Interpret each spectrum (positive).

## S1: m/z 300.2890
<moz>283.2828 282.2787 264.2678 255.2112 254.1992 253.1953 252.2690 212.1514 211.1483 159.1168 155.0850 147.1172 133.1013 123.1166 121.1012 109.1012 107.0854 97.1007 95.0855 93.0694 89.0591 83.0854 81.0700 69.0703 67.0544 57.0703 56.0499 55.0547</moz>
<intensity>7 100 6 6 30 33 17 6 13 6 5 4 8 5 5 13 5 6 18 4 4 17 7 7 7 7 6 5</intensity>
<label>"" "C18H36NO+" "C18H34N+" "" "" "" "C17H34N+" "" "" "" "" "" "C10H13+" "C9H15+" "C9H13+" "C8H13+" "C8H11+" "C7H13+" "C7H11+" "C7H9+" "" "C6H11+" "C6H9+" "C5H9+" "C5H7+" "C4H9+" "C3H6N+" "C4H7+"</label>
ID: Ion formula C18H38NO2+; adduct and structure open. Estimated probability 0.99. Elutes at 5.8 min.

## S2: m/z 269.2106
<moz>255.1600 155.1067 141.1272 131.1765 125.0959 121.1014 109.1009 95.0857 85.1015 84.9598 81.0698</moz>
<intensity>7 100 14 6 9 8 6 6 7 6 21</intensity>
<label>"" "C9H15O2+" "C9H17O+" "" "C8H13O+" "C9H13+" "C8H13+" "C7H11+" "C6H13+" "" "C6H9+"</label>
ID: Ion formula probably C16H29O3+. Estimated probability 0.71. Elutes at 6.0 min.

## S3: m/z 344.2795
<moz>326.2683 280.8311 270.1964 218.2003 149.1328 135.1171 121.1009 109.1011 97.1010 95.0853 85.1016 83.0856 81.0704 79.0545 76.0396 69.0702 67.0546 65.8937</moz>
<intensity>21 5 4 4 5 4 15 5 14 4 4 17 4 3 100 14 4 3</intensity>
<label>"C19H36NO3+" "" "" "" "C11H17+" "C10H15+" "C9H13+" "C8H13+" "C7H13+" "C7H11+" "C6H13+" "C6H11+" "C6H9+" "" "C2H6NO2+" "C5H9+" "C5H7+" ""</label>
ID: Ion formula C19H38NO4+; adduct and structure open. Class: Carboxylic acids and derivatives. Estimated probability 1.00. Elutes at 6.7 min.

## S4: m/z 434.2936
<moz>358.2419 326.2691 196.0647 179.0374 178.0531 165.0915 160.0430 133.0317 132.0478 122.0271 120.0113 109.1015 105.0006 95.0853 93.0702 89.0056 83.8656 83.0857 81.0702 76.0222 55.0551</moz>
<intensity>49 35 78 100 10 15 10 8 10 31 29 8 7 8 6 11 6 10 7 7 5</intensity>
<label>"C19H36NO3S+" "C19H36NO3+" "C6H14NO4S+" "C6H11O4S+" "C6H12NO3S+" "C10H13O2+" "C6H10NO2S+" "C5H9O2S+" "C5H10NOS+" "C3H8NO2S+" "C3H6NO2S+" "C8H13+" "C3H5O2S+" "C7H11+" "C7H9+" "C3H5OS+" "" "C6H11+" "C6H9+" "C2H6NS+" "C4H7+"</label>
ID: Ion C22H44NO5S+, likely [M+H]+ of C22H43NO5S; structure open. Class: Carboxylic acids and derivatives. Estimated probability 0.97. Elutes at 6.7 min.
Chance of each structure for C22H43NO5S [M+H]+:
- CCCCCCCCCCCCCCCC(=O)NC(CSCC(O)CO)C(=O)O (0.50)
- CCCCCCCCCCCCCCCC(=O)NC(CSC(CO)CO)C(=O)O (0.09)
- something else (0.41)

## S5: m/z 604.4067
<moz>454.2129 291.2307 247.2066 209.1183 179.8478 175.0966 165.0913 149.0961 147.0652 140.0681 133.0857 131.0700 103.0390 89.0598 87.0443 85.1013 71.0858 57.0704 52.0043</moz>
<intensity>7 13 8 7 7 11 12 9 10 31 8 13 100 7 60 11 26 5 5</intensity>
<label>"" "C19H31O2+" "C17H27O+" "C12H17O3+" "" "C8H15O4+" "C10H13O2+" "C10H13O+" "C6H11O4+" "" "C6H13O3+" "C6H11O3+" "C4H7O3+" "C4H9O2+" "C4H7O2+" "C6H13+" "C5H11+" "C4H9+" ""</label>
ID: Ion C31H58NO10+, likely [M+NH4]+ of C31H54O10; structure open. Class: Phenol ethers. Estimated probability 0.98. Elutes at 6.7 min.
Chance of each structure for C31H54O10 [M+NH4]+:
- CCCCCCCCCc1ccc(OCCOCCOCCOCCOCCOCCOCCOCC(=O)O)cc1 (0.50)
- CCC(C)CCC(CC)c1ccc(OCCOCCOCCOCCOCCOCCOCCOCC(=O)O)cc1 (0.07)
- something else (0.43)

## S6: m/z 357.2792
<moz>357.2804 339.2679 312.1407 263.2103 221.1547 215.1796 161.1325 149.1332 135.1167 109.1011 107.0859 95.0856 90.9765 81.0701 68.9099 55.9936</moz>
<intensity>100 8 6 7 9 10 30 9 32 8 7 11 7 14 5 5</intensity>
<label>"C24H37O2+ precursor" "C24H35O+" "" "" "C14H21O2+" "C16H23+" "C12H17+" "C11H17+" "C10H15+" "C8H13+" "C8H11+" "C7H11+" "" "C6H9+" "" ""</label>
ID: Ion formula C24H37O2+; adduct and structure open. Class: Steroids and steroid derivatives. Estimated probability 0.99. Elutes at 6.8 min.

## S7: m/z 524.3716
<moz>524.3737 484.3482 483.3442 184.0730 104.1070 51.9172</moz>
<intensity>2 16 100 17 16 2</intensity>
<label>"C26H55NO7P+ precursor" "" "C24H52O7P+" "C5H15NO4P+" "C5H14NO+" ""</label>
ID: Ion formula C26H55NO7P+; adduct and structure open. Estimated probability 0.94. Elutes at 7.0 min.

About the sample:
Species: Rattus norvegicus
Acquired on: maXis
Study design: Fecal metabolomics of male F344 rats fed a control diet or a prebiotic Test diet, sampled at postnatal days 70 and 91. Some rats were exposed to inescapable tail shock stress before the second sampling. The study asks whether diet and stress change the fecal metabolome.
Sample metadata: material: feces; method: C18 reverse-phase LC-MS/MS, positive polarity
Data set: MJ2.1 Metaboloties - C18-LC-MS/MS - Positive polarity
